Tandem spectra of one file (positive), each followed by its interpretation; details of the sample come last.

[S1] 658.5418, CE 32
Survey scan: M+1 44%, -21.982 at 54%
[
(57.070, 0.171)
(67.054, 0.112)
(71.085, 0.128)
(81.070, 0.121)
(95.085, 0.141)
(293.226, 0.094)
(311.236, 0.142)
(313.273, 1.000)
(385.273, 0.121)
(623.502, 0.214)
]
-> Lipid: DG 16:0_22:6 (C41H68O5, [M+NH4]+). tR 13.5 min.
Peak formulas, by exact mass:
- 57.070 C4H9+
- 67.054 C5H7+
- 71.085 C5H11+
- 81.070 C6H9+
- 95.085 C7H11+
- 293.226 C22H29+
- 311.236 C22H31O+
- 313.273 C19H37O3+
- 385.273 C25H37O3+
- 623.502 C41H67O4+

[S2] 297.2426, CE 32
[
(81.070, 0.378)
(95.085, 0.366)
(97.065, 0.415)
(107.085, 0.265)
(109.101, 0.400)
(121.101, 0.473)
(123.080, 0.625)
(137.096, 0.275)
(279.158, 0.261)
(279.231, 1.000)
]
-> Composition C18H33O3+; not identified further. Confidence 1.00. tR 13.5 min.
Peak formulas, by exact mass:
- 81.070 C6H9+
- 95.085 C7H11+
- 97.065 C6H9O+
- 107.085 C8H11+
- 109.101 C8H13+
- 137.096 C9H13O+
- 279.231 C18H31O2+

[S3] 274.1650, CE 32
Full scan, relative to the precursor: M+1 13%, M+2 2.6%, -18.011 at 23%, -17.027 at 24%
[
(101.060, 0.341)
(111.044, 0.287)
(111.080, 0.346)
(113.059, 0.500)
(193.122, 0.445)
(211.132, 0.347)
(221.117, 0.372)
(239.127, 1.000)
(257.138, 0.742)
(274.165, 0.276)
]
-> Composition C13H24NO5+; not identified further. Confidence 1.00. tR 13.5 min.
Peak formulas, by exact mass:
- 101.060 C5H9O2+
- 111.044 C6H7O2+
- 111.080 C7H11O+
- 113.059 C6H9O2+
- 193.122 C12H17O2+
- 211.132 C12H19O3+
- 221.117 C13H17O3+
- 239.127 C13H19O4+
- 257.138 C13H21O5+
- 274.165 C13H24NO5+ precursor

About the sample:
Source: Mus musculus
Mass spectrometer: Thermo Q Exactive HF hybrid Orbitrap
Material: liver
Medium: standard chow diet
Title: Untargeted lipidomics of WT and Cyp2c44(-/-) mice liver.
